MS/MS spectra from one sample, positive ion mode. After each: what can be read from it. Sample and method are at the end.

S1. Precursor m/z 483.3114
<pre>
- 95.0496 (12) "C6H7O+"
- 95.0860 (13) "C7H11+"
- 107.0859 (10) "C8H11+"
- 121.1015 (15) "C9H13+"
- 123.0807 (100) "C8H11O+"
- 147.1168 (13) "C11H15+"
- 149.0961 (15) "C10H13O+"
- 159.1169 (12) "C12H15+"
- 187.1120 (15) "C13H15O+"
- 189.1275 (22) "C13H17O+"
- 283.1696 (10) "C19H23O2+"
- 351.2314 (11) "C24H31O2+ (C6H12O3 lost)"
- 369.2422 (20) "C24H33O3+ (C6H10O2 lost)"
- 387.2538 (14) "C24H35O4+ (C6H8O lost)"
- 397.2370 (10) "C25H33O4+ (C5H10O lost)"
- 415.2477 (28) "C25H35O5+ (C5H8 lost)"
- 465.3003 (17) "C30H41O4+ (H2O lost)"
- 483.3128 (19) "C30H43O5+ (precursor)"
</pre>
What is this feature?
The ion is C30H43O5+. Possibly formed in the source. (p = 1.00). RT = 5.1 min

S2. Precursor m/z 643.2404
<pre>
- 167.0702 (41) "C9H11O3+"
- 181.0495 (90) "C9H9O4+ (piece *C(=O)c1cc(OC)c(O)c(OC)c1)"
- 191.0703 (100) "C11H11O3+"
- 193.0869 (5) "C11H13O3+"
- 195.0650 (7) "C10H11O4+"
- 205.0861 (6) "C12H13O3+"
- 207.0657 (6) "C11H11O4+"
- 209.0806 (6) "C11H13O4+"
- 219.1025 (8) "C13H15O3+"
- 225.0761 (15) "C11H13O5+ (piece *C(CO)C(=O)c1cc(OC)c(O)c(OC)c1)"
- 233.0807 (13) "C13H13O4+"
- 235.0967 (12) "C13H15O4+"
- 263.0914 (17) "C14H15O5+"
- 325.1056 (6)
- 357.1328 (9) "C20H21O6+"
- 385.1279 (12) "C21H21O7+"
- 387.1444 (5)
- 417.1544 (24) "C22H25O8+"
</pre>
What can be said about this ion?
Putatively HDPP-syringaresinol (C33H38O13, [M+H]+): COc1cc(C(=O)C(CO)Oc2c(OC)cc(C3OCC4C(c5cc(OC)c(O)c(OC)c5)OCC34)cc2OC)cc(OC)c1O. RT = 5.2 min

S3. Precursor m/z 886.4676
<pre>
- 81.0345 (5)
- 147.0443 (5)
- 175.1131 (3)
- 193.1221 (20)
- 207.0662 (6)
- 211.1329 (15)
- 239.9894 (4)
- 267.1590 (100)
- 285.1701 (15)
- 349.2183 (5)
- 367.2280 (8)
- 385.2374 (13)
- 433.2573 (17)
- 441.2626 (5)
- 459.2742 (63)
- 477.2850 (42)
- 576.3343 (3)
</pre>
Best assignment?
Unassigned. RT = 5.5 min

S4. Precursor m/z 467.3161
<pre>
- 69.0706 (20) "C5H9+"
- 107.0859 (15) "C8H11+"
- 109.1015 (26) "C8H13+"
- 125.0962 (11) "C8H13O+"
- 127.1119 (26) "C8H15O+"
- 135.0805 (15) "C9H11O+"
- 147.1168 (28) "C11H15+"
- 187.1113 (10) "C13H15O+"
- 189.1274 (39) "C13H17O+"
- 263.1791 (18) "C20H23+"
- 281.1901 (12) "C20H25O+ (C10H18O3 lost)"
- 323.2011 (13) "C22H27O2+ (C8H16O2 lost)"
- 389.2851 (14) "C28H37O+ (C2H6O3 lost)"
- 407.2935 (20) "C28H39O2+ (C2H4O2 lost)"
- 423.2897 (11) "C28H39O3+ (C2H4O lost)"
- 425.3053 (15) "C28H41O3+ (C2H2O lost)"
- 449.3047 (31) "C30H41O3+ (H2O lost)"
- 467.3157 (100) "C30H43O4+ (precursor)"
</pre>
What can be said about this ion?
The ion is C30H43O4+. (p = 0.99). RT = 6.1 min

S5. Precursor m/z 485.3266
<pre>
- 69.0706 (16) "C5H9+"
- 107.0859 (10) "C8H11+"
- 109.1015 (24) "C8H13+"
- 125.0963 (21) "C8H13O+"
- 127.1120 (32) "C8H15O+"
- 135.0804 (17) "C9H11O+"
- 147.1169 (15) "C11H15+"
- 151.1118 (12) "C10H15O+"
- 169.1222 (13) "C10H17O2+"
- 187.1120 (10) "C13H15O+"
- 189.1274 (28) "C13H17O+"
- 263.1797 (9) "C20H23+"
- 323.2007 (12) "C22H27O2+ (C8H18O3 lost)"
- 341.2115 (12) "C22H29O3+ (C8H16O2 lost)"
- 407.2952 (9) "C28H39O2+ (C2H6O3 lost)"
- 449.3049 (12) "C30H41O3+ (2 H2O lost)"
- 467.3157 (56) "C30H43O4+ (H2O lost)"
- 485.3267 (100) "C30H45O5+ (precursor)"
</pre>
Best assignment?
The ion is C30H45O5+. (p = 1.00). RT = 6.1 min

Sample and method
Species: Phormium tenax
Mass spectrometer: Orbitrap Fusion
Sample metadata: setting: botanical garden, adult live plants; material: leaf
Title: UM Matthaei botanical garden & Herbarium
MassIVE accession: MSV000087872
